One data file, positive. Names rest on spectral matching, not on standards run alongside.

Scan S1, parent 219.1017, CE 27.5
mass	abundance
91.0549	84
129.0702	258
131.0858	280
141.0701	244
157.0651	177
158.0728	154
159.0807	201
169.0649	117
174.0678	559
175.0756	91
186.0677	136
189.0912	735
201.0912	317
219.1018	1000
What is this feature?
Composition C13H15O3+; not identified further. Estimated probability 1.00.
Assigned peaks: 219.1018 = precursor; 201.0912 = C13H13O2+; 189.0912 = C12H13O2+; 186.0677 = C12H10O2+•; 175.0756 = C11H11O2+; 174.0678 = C11H10O2+•; 169.0649 = C12H9O+; 159.0807 = C11H11O+; 158.0728 = C11H10O+•; 157.0651 = C11H9O+; 141.0701 = C11H9+; 131.0858 = C10H11+; 129.0702 = C10H9+; 91.0549 = C7H7+

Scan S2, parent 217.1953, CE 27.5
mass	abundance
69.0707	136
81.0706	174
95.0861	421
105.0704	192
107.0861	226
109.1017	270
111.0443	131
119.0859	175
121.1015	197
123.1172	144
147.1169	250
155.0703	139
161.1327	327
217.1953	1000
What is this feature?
Composition C16H25+; not identified further. Estimated probability 1.00.
Assigned peaks: 217.1953 = precursor; 161.1327 = C12H17+; 147.1169 = C11H15+; 123.1172 = C9H15+; 121.1015 = C9H13+; 119.0859 = C9H11+; 109.1017 = C8H13+; 107.0861 = C8H11+; 105.0704 = C8H9+; 95.0861 = C7H11+; 81.0706 = C6H9+; 69.0707 = C5H9+

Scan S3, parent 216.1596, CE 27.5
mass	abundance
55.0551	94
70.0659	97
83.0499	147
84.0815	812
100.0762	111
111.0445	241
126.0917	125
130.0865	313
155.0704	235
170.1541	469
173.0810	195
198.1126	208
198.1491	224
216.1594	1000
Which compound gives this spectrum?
Ion C11H22NO3+, likely [M+H]+ of C11H21NO3; structure open. Estimated probability 0.99.
Assigned peaks: 216.1594 = precursor; 198.1491 = C11H20NO2+; 170.1541 = C10H20NO+; 130.0865 = C6H12NO2+; 126.0917 = C7H12NO+; 111.0445 = C6H7O2+; 100.0762 = C5H10NO+; 84.0815 = C5H10N+; 83.0499 = C5H7O+; 70.0659 = C4H8N+; 55.0551 = C4H7+

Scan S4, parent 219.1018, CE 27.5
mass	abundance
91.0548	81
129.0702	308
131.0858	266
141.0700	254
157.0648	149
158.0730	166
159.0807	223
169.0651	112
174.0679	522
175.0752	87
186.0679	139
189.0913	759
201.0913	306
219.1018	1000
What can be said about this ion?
Composition C13H15O3+; not identified further. Estimated probability 1.00.
Assigned peaks: 219.1018 = precursor; 201.0913 = C13H13O2+; 189.0913 = C12H13O2+; 186.0679 = C12H10O2+•; 175.0752 = C11H11O2+; 174.0679 = C11H10O2+•; 169.0651 = C12H9O+; 159.0807 = C11H11O+; 158.0730 = C11H10O+•; 157.0648 = C11H9O+; 141.0700 = C11H9+; 131.0858 = C10H11+; 129.0702 = C10H9+; 91.0548 = C7H7+

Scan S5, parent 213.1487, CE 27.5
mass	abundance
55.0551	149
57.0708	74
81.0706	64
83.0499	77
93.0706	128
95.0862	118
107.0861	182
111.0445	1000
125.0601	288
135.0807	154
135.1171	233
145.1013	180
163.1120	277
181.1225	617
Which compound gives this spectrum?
Composition C12H21O3+; not identified further. Estimated probability 1.00.
Assigned peaks: 181.1225 = C11H17O2+; 163.1120 = C11H15O+; 145.1013 = C11H13+; 135.1171 = C10H15+; 135.0807 = C9H11O+; 125.0601 = C7H9O2+; 111.0445 = C6H7O2+; 107.0861 = C8H11+; 95.0862 = C7H11+; 93.0706 = C7H9+; 83.0499 = C5H7O+; 81.0706 = C6H9+; 57.0708 = C4H9+; 55.0551 = C4H7+

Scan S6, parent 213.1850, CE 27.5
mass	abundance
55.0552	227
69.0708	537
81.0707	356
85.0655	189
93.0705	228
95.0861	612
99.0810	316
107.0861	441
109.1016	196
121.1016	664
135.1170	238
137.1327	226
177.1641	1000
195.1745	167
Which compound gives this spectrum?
Ion C13H25O2+, likely [M+H]+ of C13H24O2; structure open. Estimated probability 0.90.
Assigned peaks: 195.1745 = C13H23O+; 177.1641 = C13H21+; 137.1327 = C10H17+; 135.1170 = C10H15+; 109.1016 = C8H13+; 107.0861 = C8H11+; 99.0810 = C6H11O+; 95.0861 = C7H11+; 93.0705 = C7H9+; 85.0655 = C5H9O+; 81.0707 = C6H9+; 69.0708 = C5H9+; 55.0552 = C4H7+

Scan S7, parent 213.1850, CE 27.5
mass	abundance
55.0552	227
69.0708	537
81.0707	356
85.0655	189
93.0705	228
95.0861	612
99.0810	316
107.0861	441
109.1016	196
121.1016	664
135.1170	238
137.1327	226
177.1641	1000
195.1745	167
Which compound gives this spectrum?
Ion C13H25O2+, likely [M+H]+ of C13H24O2; structure open. Estimated probability 0.90.
Assigned peaks: 195.1745 = C13H23O+; 177.1641 = C13H21+; 137.1327 = C10H17+; 135.1170 = C10H15+; 109.1016 = C8H13+; 107.0861 = C8H11+; 99.0810 = C6H11O+; 95.0861 = C7H11+; 93.0705 = C7H9+; 85.0655 = C5H9O+; 81.0707 = C6H9+; 69.0708 = C5H9+; 55.0552 = C4H7+

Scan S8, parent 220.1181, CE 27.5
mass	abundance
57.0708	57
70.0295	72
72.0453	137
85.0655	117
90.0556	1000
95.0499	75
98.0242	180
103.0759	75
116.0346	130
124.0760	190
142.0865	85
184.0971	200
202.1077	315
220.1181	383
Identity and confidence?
pantothenic acid, C9H17NO5, [M+H]+, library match (level 2). SMILES CC(C)(CO)C(O)C(=O)NCCC(=O)O.
Assigned peaks: 220.1181 = precursor; 202.1077 = C9H16NO4+; 184.0971 = C9H14NO3+; 142.0865 = C7H12NO2+; 124.0760 = C7H10NO+; 116.0346 = C4H6NO3+ (piece *C(=O)NCCC(=O)O); 103.0759 = C5H11O2+ (piece *C(O)C(C)(C)CO); 98.0242 = C4H4NO2+; 95.0499 = C6H7O+; 90.0556 = C3H8NO2+; 85.0655 = C5H9O+; 72.0453 = C3H6NO+; 70.0295 = C3H4NO+; 57.0708 = C4H9+
